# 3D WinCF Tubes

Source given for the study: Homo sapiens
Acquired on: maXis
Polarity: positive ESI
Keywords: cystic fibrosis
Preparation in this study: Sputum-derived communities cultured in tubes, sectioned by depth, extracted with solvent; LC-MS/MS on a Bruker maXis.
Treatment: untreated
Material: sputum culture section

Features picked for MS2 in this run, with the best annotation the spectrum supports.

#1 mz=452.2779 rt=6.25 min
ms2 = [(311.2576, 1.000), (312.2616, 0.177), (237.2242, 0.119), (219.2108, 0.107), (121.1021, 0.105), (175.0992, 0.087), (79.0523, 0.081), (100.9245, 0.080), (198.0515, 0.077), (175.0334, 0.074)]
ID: Fragments are those of a lysophosphatidylethanolamine. Mass fits LPE 16:1, C21H42NO7P, as [M+H]+.
Peak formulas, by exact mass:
121.1021: C9H13+
198.0515: C5H13NO5P+
219.2108: C16H27+
311.2576: C19H35O3+ loss of C2H8NO4P

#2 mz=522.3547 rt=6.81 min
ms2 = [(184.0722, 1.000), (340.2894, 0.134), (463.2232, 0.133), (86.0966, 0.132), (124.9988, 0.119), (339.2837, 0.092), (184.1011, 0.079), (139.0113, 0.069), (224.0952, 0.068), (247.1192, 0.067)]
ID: Ion formula C26H53NO7P+; adduct and structure open. Likely class: Glycerophospholipids.
Peak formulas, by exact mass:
86.0966: C5H12N+
124.9988: C2H6O4P+

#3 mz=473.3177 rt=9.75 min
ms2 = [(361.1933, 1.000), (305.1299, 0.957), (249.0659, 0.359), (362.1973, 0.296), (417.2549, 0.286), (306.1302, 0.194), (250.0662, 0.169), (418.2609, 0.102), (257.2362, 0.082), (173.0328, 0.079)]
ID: C29H46O3P+; most likely C29H45O3P as [M+H]+. No structure assigned.
Structure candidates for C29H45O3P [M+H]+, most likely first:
25% CC(C)(C)c1ccc(OP(C)(=O)Oc2ccc(C(C)(C)C)cc2C(C)(C)C)c(C(C)(C)C)c1
14% bis(2,4-ditert-butylphenyl) methyl phosphite, COP(Oc1ccc(C(C)(C)C)cc1C(C)(C)C)Oc1ccc(C(C)(C)C)cc1C(C)(C)C
11% Cc1cc(C(C)(C)C)c(OP(O)Oc2ccc(C(C)(C)C)cc2C(C)(C)C)c(C(C)(C)C)c1
50% something else
Peak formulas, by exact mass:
249.0659: C13H14O3P+
305.1299: C17H22O3P+ loss of C12H24
361.1933: C21H30O3P+ loss of C8H16
417.2549: C25H38O3P+ loss of C4H8

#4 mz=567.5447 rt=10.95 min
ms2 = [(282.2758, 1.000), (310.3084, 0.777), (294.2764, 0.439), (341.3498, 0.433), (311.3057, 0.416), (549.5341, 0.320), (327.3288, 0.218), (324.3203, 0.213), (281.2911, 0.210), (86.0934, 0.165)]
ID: Ion C35H71N2O3+; neutral C35H70N2O3, RDBE 2; structure open.
Peak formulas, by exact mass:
282.2758: C18H36NO+
294.2764: C19H36NO+
310.3084: C20H40NO+
311.3057: C19H39N2O+
341.3498: C21H45N2O+
549.5341: C35H69N2O2+ loss of H2O

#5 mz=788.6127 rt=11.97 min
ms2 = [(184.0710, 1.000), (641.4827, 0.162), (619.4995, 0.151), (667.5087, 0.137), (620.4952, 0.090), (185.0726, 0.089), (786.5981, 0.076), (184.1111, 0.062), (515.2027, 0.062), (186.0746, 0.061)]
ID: Ion formula C44H87NO8P+; adduct and structure open. Likely class: Glycerophospholipids.
Peak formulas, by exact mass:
184.1111: C13H14N+
620.4952: C34H71NO6P+ loss of C10H16O2

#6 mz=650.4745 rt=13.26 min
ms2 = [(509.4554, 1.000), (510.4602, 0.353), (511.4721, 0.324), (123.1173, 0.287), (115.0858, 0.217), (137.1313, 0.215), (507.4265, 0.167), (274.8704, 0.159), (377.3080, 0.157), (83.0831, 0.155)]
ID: Lipid: PE 29:0 (C34H68NO8P, [M+H]+).
Peak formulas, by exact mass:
123.1173: C9H15+
137.1313: C10H17+
509.4554: C32H61O4+ loss of C2H8NO4P
511.4721: C32H63O4+ loss of C2H6NO4P
